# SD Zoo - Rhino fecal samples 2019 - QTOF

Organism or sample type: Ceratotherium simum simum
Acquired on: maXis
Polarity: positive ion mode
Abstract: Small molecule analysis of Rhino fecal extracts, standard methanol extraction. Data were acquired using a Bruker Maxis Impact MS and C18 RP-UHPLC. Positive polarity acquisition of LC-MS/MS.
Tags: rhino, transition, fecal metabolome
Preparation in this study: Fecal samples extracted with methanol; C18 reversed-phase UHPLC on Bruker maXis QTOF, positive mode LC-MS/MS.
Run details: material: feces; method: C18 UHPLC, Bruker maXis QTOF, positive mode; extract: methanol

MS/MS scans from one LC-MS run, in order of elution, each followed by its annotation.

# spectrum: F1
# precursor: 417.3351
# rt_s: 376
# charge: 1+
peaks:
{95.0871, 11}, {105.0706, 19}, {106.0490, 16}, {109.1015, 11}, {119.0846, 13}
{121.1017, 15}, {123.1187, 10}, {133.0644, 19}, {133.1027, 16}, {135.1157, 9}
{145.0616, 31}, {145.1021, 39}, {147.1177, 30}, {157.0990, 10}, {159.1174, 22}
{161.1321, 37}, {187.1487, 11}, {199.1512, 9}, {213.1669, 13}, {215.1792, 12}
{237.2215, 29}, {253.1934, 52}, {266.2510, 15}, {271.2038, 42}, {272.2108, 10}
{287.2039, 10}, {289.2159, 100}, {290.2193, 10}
Ion formula C27H45O3+; adduct and structure open. (p = 0.98).
Possible structures for C27H44O3 [M+H]+ (probability): CC(CO)CCC1OC2CC3C4CC=C5CC(O)CCC5(C)C4CCC3(C)C2C1C: 11% | furost-5-en-3beta,22-diol, CC(C)CCC1(O)OC2CC3C4CC=C5CC(O)CCC5(C)C4CCC3(C)C2C1C: 9% | Tigogenin, CC1CCC2(OC1)OC1CC3C4CCC5CC(O)CCC5(C)C4CCC3(C)C1C2C: 3% | not listed: 77%
Peaks: 289.2159 = C19H29O2+ | 287.2039 = C19H27O2+ | 237.2215 = C16H29O+ | 215.1792 = C16H23+ | 187.1487 = C14H19+ | 159.1174 = C12H15+ | 147.1177 = C11H15+ | 145.1021 = C11H13+ | 133.1027 = C10H13+ | 133.0644 = C9H9O+ | 121.1017 = C9H13+ | 109.1015 = C8H13+ | 105.0706 = C8H9+ | 95.0871 = C7H11+

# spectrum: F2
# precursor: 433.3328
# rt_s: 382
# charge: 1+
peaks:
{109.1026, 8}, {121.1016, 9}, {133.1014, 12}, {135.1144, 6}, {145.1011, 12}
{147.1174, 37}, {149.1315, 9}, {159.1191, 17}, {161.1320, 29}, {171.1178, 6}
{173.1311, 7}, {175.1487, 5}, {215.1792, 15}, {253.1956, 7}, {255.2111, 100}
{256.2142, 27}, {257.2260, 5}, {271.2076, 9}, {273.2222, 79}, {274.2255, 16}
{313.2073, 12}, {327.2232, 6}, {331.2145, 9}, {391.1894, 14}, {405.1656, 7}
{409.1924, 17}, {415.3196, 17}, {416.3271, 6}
Ion C27H45O4+, likely [M+H]+ of C27H44O4; structure open. (p = 0.94).
Peaks: 273.2222 = C19H29O+ | 271.2076 = C19H27O+ | 257.2260 = C19H29+ | 255.2111 = C19H27+ | 215.1792 = C16H23+ | 175.1487 = C13H19+ | 171.1178 = C13H15+ | 147.1174 = C11H15+ | 145.1011 = C11H13+ | 133.1014 = C10H13+ | 121.1016 = C9H13+ | 109.1026 = C8H13+

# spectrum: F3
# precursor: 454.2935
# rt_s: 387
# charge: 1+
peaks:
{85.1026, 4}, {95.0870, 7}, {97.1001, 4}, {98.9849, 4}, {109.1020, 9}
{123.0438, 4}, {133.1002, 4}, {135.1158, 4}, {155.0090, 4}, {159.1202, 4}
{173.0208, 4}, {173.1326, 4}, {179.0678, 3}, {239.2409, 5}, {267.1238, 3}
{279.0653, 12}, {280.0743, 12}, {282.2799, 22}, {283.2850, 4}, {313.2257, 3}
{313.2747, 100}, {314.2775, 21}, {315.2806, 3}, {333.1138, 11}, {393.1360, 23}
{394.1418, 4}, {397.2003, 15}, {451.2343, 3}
Lipid: LPE 16:0 (C21H44NO7P, [M+H]+).
Peaks: 313.2747 = C19H37O3+ | 282.2799 = C18H36NO+ | 109.1020 = C8H13+ | 98.9849 = H4O4P+ | 95.0870 = C7H11+

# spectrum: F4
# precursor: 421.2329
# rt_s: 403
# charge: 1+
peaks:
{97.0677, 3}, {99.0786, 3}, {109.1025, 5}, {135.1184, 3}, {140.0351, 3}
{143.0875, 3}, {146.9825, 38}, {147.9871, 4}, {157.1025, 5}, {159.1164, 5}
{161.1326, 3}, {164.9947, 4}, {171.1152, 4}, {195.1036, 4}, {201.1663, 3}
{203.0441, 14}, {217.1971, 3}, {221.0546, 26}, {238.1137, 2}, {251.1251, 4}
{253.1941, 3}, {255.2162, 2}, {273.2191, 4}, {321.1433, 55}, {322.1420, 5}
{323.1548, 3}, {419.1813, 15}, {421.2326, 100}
Ion C18H39NaO7P+, likely [M+Na]+ of C18H39O7P; structure open. (p = 0.94).
Possible structures for C18H39O7P [M+Na]+ (probability): Tri(butoxyethyl)phosphate, CCCCOCCOP(=O)(OCCOCCCC)OCCOCCCC: 16% | not listed: 84%
Peaks: 421.2326 = precursor | 321.1433 = C12H27NaO6P+ | 221.0546 = C6H15NaO5P+ | 217.1971 = C16H25+ | 203.0441 = C6H13NaO4P+ | 195.1036 = C11H15O3+ | 161.1326 = C12H17+ | 157.1025 = C12H13+ | 146.9825 = C2H5NaO4P+ | 135.1184 = C10H15+ | 109.1025 = C8H13+

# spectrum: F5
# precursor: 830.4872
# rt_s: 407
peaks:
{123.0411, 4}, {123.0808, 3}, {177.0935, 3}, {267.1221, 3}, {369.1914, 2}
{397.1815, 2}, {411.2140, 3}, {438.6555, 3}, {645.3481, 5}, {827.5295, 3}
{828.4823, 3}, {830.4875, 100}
Not annotated.

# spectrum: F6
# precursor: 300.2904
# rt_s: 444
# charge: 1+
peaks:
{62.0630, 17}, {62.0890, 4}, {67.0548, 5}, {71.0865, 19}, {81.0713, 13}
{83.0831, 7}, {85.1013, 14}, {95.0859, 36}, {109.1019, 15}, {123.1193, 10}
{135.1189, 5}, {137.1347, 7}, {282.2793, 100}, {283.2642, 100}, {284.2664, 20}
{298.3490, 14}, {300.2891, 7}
[M+H]+ of C18H37NO2. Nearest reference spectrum Palmitoylethanolamide, C(CCCCCCCCCCCCCC)C(=O)NCCO; the fit is partial, so an isomer is as likely. Branching and double-bond position are not determined by this spectrum.
Peaks: 300.2891 = precursor | 283.2642 = C18H35O2+ loss of NH3 | 282.2793 = C18H36NO+ loss of H2O | 85.1013 = C6H13+ | 71.0865 = C5H11+

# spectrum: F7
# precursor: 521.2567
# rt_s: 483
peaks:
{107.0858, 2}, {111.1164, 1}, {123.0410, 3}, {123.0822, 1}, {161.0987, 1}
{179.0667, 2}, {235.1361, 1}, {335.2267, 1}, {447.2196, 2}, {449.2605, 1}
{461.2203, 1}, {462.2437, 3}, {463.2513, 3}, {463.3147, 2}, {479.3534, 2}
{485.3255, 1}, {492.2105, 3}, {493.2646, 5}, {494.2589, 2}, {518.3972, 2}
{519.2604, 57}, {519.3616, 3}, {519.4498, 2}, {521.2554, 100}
Not annotated.

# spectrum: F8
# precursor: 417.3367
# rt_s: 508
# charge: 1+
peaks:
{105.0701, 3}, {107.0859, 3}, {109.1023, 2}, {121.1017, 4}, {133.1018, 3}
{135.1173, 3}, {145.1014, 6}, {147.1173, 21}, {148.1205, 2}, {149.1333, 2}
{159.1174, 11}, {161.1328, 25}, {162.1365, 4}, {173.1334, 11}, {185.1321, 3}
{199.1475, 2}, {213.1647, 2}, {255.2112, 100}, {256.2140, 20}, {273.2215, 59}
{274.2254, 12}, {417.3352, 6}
Formula C27H44O3, ion [M+H]+. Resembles Tigogenin (CC1CCC2(OC1)OC1CC3C4CCC5CC(O)CCC5(C)C4CCC3(C)C1C2C) but not peak for peak; possibly an isomer.
Peaks: 417.3352 = precursor | 273.2215 = C19H29O+ | 255.2112 = C19H27+ | 173.1334 = C13H17+ | 161.1328 = C12H17+ | 159.1174 = C12H15+ | 147.1173 = C11H15+ | 145.1014 = C11H13+ | 135.1173 = C10H15+ | 133.1018 = C10H13+ | 121.1017 = C9H13+ | 109.1023 = C8H13+ | 105.0701 = C8H9+

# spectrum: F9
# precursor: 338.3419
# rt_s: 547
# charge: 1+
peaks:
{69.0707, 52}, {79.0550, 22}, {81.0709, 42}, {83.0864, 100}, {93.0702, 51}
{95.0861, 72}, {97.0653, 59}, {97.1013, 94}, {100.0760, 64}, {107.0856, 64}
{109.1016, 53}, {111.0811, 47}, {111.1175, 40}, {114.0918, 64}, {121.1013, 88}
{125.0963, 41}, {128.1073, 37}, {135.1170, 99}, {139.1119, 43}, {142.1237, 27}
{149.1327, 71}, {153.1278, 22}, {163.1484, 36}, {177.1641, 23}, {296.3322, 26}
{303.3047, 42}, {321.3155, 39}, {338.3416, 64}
Ion formula C22H44NO+; adduct and structure open. Likely class: Fatty Acyls. (p = 1.00).
Peaks: 338.3416 = precursor | 321.3155 = C22H41O+ loss of NH3 | 303.3047 = C22H39+ loss of H2O + NH3 | 296.3322 = C20H42N+ loss of C2H2O | 177.1641 = C13H21+ | 163.1484 = C12H19+ | 153.1278 = C10H17O+ | 149.1327 = C11H17+ | 142.1237 = C8H16NO+ | 139.1119 = C9H15O+ | 135.1170 = C10H15+ | 128.1073 = C7H14NO+ | 125.0963 = C8H13O+ | 121.1013 = C9H13+ | 114.0918 = C6H12NO+ | 111.1175 = C8H15+ | 111.0811 = C7H11O+ | 109.1016 = C8H13+ | 107.0856 = C8H11+ | 100.0760 = C5H10NO+ | 97.1013 = C7H13+ | 97.0653 = C6H9O+ | 95.0861 = C7H11+ | 93.0702 = C7H9+ | 83.0864 = C6H11+ | 81.0709 = C6H9+ | 79.0550 = C6H7+ | 69.0707 = C5H9+

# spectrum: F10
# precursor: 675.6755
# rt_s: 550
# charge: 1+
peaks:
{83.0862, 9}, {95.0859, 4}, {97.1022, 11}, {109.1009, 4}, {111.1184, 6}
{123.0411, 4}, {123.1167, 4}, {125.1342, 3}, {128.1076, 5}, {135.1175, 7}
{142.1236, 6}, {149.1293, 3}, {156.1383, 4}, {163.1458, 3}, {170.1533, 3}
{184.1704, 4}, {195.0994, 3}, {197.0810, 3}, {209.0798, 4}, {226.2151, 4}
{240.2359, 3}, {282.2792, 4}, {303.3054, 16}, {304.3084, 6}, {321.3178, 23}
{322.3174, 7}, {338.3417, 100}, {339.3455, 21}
Ion formula C44H87N2O2+; adduct and structure open. Likely class: Fatty Acyls. (p = 0.99).
Peaks: 338.3417 = C22H44NO+ | 321.3178 = C22H41O+ | 303.3054 = C22H39+ | 142.1236 = C8H16NO+ | 135.1175 = C10H15+ | 128.1076 = C7H14NO+ | 123.1167 = C9H15+ | 111.1184 = C8H15+ | 97.1022 = C7H13+ | 95.0859 = C7H11+ | 83.0862 = C6H11+

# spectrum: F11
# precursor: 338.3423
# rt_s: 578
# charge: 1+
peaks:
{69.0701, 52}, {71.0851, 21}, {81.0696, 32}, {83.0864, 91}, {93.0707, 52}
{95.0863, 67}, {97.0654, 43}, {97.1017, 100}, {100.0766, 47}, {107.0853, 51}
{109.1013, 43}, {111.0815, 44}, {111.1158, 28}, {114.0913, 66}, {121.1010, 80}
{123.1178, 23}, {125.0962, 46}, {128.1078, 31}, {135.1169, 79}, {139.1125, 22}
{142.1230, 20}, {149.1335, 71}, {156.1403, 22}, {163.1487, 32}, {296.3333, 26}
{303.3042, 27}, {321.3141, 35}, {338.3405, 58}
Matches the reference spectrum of FA 22:1 amide: C22H43NO, ion [M+H]+.
Peaks: 338.3405 = precursor | 303.3042 = C22H39+ loss of H2O + NH3 | 163.1487 = C12H19+ | 149.1335 = C11H17+ | 142.1230 = C8H16NO+ | 139.1125 = C9H15O+ | 135.1169 = C10H15+ | 128.1078 = C7H14NO+ | 125.0962 = C8H13O+ | 123.1178 = C9H15+ | 121.1010 = C9H13+ | 114.0913 = C6H12NO+ | 111.0815 = C7H11O+ | 109.1013 = C8H13+ | 107.0853 = C8H11+ | 100.0766 = C5H10NO+ | 97.1017 = C7H13+ | 97.0654 = C6H9O+ | 95.0863 = C7H11+ | 93.0707 = C7H9+ | 83.0864 = C6H11+ | 81.0696 = C6H9+ | 71.0851 = C5H11+ | 69.0701 = C5H9+

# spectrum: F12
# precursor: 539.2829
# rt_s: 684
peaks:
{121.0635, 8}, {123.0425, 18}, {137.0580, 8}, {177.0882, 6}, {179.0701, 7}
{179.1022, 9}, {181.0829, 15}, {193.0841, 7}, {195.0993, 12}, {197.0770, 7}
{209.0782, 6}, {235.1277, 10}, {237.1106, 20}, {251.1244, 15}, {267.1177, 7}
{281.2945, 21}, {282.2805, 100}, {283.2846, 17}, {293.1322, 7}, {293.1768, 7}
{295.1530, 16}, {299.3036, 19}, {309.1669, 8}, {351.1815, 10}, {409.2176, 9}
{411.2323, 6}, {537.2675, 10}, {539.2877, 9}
Unknown.

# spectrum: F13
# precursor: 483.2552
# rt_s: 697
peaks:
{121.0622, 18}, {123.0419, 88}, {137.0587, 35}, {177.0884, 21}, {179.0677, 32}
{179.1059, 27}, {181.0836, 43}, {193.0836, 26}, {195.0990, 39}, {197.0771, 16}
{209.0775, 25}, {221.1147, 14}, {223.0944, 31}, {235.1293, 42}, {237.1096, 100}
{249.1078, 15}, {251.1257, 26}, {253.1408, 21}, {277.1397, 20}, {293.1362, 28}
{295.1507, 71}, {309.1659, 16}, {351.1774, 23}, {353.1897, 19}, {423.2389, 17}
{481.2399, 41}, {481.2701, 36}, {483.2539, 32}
Unassigned.

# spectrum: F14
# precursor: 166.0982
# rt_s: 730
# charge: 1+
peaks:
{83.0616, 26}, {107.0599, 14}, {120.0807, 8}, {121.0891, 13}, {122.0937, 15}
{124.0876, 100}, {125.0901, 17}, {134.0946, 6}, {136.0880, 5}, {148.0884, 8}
Ion C8H12N3O+, likely [M+H]+ of C8H11N3O; structure open. (p = 0.97).
Peaks: 148.0884 = C8H10N3+ loss of H2O | 136.0880 = C7H10N3+ loss of CH2O | 124.0876 = C6H10N3+ loss of C2H2O | 107.0599 = C6H7N2+ loss of C2H5NO | 83.0616 = C4H7N2+ loss of C4H5NO
